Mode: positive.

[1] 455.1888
- 87.046|1 = C4H7O2+
- 89.060|7 = C4H9O2+
- 103.076|14 = C5H11O2+
- 117.056|1 = C5H9O3+
- 133.086|4
- 147.101|4 = C7H15O3+
- 177.115|1
- 239.089|8 = C10H16NaO5+
- 240.096|1
- 455.188|100 = precursor
Assignment: The ion is C20H32NaO10+. Another ion of the same compound would help confirm this. Retention time: 175 s.

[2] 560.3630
- 87.045|33 = C4H7O2+
- 89.060|100 = C4H9O2+
- 90.063|4
- 103.076|22 = C5H11O2+
- 131.070|8 = C6H11O3+
- 133.086|62
- 134.089|4
- 147.101|6 = C7H15O3+
- 175.096|5 = C8H15O4+
- 177.112|17 = C8H17O4+
Assignment: Ion C25H54NO12+, likely [M+NH4]+ of C25H50O12; structure open. Retention time: 205 s.
Possible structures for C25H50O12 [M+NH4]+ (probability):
0.44 C=CCOCCOCCOCCOCCOCCOCCOCCOCCOCCOCCOCCO
0.05 CC(C)(C)OC(=O)CCOCCOCCOCCOCCOCCOCCOCCOCCOCCO
0.03 C=C(C)OCCOCCOCCOCCOCCOCCOCCOCCOCCOCCOCCO (in silico)
0.48 not listed

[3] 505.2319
- 99.044|100 = C5H7O2+
- 100.047|6
- 101.060|14 = C5H9O2+
- 103.076|8 = C5H11O2+
- 111.044|16 = C6H7O2+
- 155.070|56
- 161.081|8 = C7H13O4+
- 173.081|44 = C8H13O4+
- 217.107|33 = C10H17O5+
- 315.143|11 = C15H23O7+ (C8H14O5 lost)
Assignment: The ion is C23H37O12+. Retention time: 260 s.

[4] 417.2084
- 83.050|11 = C5H7O+
- 101.060|11 = C5H9O2+
- 111.044|41 = C6H7O2+
- 129.055|22 = C6H9O3+
- 155.070|100
- 156.073|9
- 173.081|81 = C8H13O4+
- 217.107|53
- 345.154|20
- 417.211|30 = precursor
Assignment: The ion is C27H29O4+. Possibly formed in the source. Retention time: 293 s.

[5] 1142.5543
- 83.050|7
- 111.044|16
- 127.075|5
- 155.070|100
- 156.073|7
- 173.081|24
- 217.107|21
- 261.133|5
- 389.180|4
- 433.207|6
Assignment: No confident match or formula. Retention time: 356 s.

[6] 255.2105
- 131.085|14 = C10H11+ (C9H16 lost)
- 143.085|3
- 159.117|5 = C12H15+ (C7H12 lost)
- 173.132|100 = C13H17+ (C6H10 lost)
- 174.136|17
- 185.132|21 = C14H17+ (C5H10 lost)
- 186.136|4
Assignment: The ion is C19H27+. Retention time: 412 s.
Possible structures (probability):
0.30 C=C1CCCC2(C)c3ccc(C(C)C)cc3CCC12 as [M+H]+
0.28 18-Norabieta-8,11,13-trien-4-ol, CC(C)c1ccc2c(c1)CCC1C(C)(O)CCCC21C as [M+H-H2O]+
0.06 C=C1CCC(C)C2c3ccc(C(C)C)cc3CCC12 as [M+H]+
0.05 CC1=CCC2(C)c3ccc(C(C)C)cc3CCC2C1 as [M+H]+
0.31 not listed

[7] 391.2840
- 111.117|34 = C8H15+
- 133.101|43
- 145.101|20 = C11H13+
- 147.117|14 = C11H15+
- 149.023|100 = C8H5O3+
- 173.132|16 = C13H17+
- 187.148|49 = C14H19+
- 215.179|15 = C16H23+ (C8H16O4 lost)
- 257.226|39 = C19H29+ (C5H10O4 lost)
- 329.247|21 = C22H33O2+ (C2H6O2 lost)
Assignment: Ion C24H39O4+, likely [M+H]+ of C24H38O4; structure open. Retention time: 440 s.

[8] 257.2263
- 81.070|42 = C6H9+ (C13H20 lost)
- 109.101|35 = C8H13+ (C11H16 lost)
- 123.117|52 = C9H15+ (C10H14 lost)
- 133.101|46
- 135.117|30 = C10H15+ (C9H14 lost)
- 147.117|37 = C11H15+ (C8H14 lost)
- 161.132|27 = C12H17+ (C7H12 lost)
- 175.148|79 = C13H19+ (C6H10 lost)
- 187.148|41 = C14H19+ (C5H10 lost)
- 257.226|100 = precursor
Assignment: The ion is C19H29+. Retention time: 447 s.

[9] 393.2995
- 109.101|8 = C8H13+
- 125.133|11 = C9H17+
- 135.117|41 = C10H15+
- 149.132|13 = C11H17+
- 163.148|8 = C12H19+
- 177.164|25 = C13H21+
- 189.164|9 = C14H21+
- 203.179|6 = C15H23+ (C9H18O4 lost)
- 259.242|100 = C19H31+ (C5H10O4 lost)
- 260.245|26
Assignment: Ion C24H41O4+, likely [M+H]+ of C24H40O4; structure open. Retention time: 476 s.

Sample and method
Organism or sample type: Homo sapiens
Instrument: Q Exactive
Study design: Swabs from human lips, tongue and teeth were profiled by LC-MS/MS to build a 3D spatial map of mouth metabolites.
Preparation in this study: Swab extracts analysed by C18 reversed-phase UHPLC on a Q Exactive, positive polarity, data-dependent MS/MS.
Material: mouth swab
Method: C18 RP-UHPLC, Q Exactive, positive mode
Project: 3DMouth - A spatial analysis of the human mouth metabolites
